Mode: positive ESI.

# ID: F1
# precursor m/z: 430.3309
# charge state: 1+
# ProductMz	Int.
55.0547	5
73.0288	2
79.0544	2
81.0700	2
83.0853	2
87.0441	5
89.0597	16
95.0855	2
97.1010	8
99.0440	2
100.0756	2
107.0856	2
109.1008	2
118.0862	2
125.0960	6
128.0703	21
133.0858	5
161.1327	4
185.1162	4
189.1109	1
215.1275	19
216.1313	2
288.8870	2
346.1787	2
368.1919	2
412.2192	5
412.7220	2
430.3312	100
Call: Ion C27H44NO3+, likely [M+H]+ of C27H43NO3; structure open. Confidence 0.91. Observed at 257 s.
Fragment ions: 55.0547: C4H7+; 73.0288: C3H5O2+; 79.0544: C6H7+; 81.0700: C6H9+; 83.0853: C6H11+; 87.0441: C4H7O2+; 95.0855: C7H11+; 97.1010: C7H13+; 99.0440: C5H7O2+; 100.0756: C5H10NO+; 107.0856: C8H11+; 109.1008: C8H13+; 118.0862: C5H12NO2+; 125.0960: C8H13O+; 128.0703: C6H10NO2+; 161.1327: C12H17+; 185.1162: C10H17O3+; 430.3312: precursor

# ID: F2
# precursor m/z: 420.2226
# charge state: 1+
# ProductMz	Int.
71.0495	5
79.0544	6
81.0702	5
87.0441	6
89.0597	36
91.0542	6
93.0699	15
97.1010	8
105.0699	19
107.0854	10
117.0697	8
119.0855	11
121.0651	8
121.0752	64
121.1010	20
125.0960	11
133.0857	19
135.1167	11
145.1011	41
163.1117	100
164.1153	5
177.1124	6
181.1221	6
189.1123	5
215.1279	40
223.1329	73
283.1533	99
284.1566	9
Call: Ion C19H34NO9+, likely [M+NH4]+ of C19H30O9; structure open. Confidence 0.97. Observed at 255 s.
Fragment ions: 71.0495: C4H7O+; 79.0544: C6H7+; 81.0702: C6H9+; 87.0441: C4H7O2+; 89.0597: C4H9O2+; 91.0542: C7H7+; 93.0699: C7H9+; 97.1010: C7H13+; 105.0699: C8H9+; 107.0854: C8H11+; 117.0697: C9H9+; 119.0855: C9H11+; 121.0651: C8H9O+; 121.1010: C9H13+; 125.0960: C8H13O+; 135.1167: C10H15+; 145.1011: C11H13+; 163.1117: C11H15O+; 177.1124: C8H17O4+; 181.1221: C11H17O2+; 189.1123: C9H17O4+; 215.1279: C11H19O4+; 223.1329: C13H19O3+ (loss of C6H15NO6); 283.1533: C15H23O5+ (loss of C4H11NO4)
Possible structures for C19H30O9 [M+NH4]+ (probability): 0.07 CC(=O)OCC(OC(C)=O)C(OC(C)=O)C1OC(C)(C)CC(OC(C)=O)C1C; 0.03 CCC(OC(C)=O)C(C)C1OC(OC(C)=O)(C(=O)OC)CC(OC(C)=O)C1C; 0.90 other

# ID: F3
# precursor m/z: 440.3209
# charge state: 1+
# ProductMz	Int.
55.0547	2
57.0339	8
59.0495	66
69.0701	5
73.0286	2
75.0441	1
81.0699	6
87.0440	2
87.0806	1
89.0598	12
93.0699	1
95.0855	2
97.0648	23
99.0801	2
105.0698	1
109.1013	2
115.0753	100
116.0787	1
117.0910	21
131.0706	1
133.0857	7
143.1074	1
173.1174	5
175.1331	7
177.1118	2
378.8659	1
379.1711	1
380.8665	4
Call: Ion C21H46NO8+, likely [M+NH4]+ of C21H42O8; structure open. Confidence 0.97. Observed at 256 s.
Fragment ions: 57.0339: C3H5O+; 59.0495: C3H7O+; 69.0701: C5H9+; 81.0699: C6H9+; 89.0598: C4H9O2+; 97.0648: C6H9O+; 115.0753: C6H11O2+; 117.0910: C6H13O2+; 173.1174: C9H17O3+; 175.1331: C9H19O3+
Possible structures for C21H42O8 [M+NH4]+ (probability): 0.10 CC(O)COC(C)COC(C)COC(C)COC(C)COC(C)COCC1CO1 (in silico); 0.03 CC(=O)COC(C)COC(C)COC(C)COC(C)COC(C)COC(C)CO (in silico); 0.87 other

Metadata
Sample origin: Homo sapiens
Instrument: Q Exactive
Study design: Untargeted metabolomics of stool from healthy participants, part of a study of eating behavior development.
Extract: ethanol-water (9:1)
Method: C18 RP-UHPLC, Q Exactive, positive mode
Clinical group: healthy
Material: stool
Title: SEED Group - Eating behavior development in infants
Keywords: Metabolomics
MassIVE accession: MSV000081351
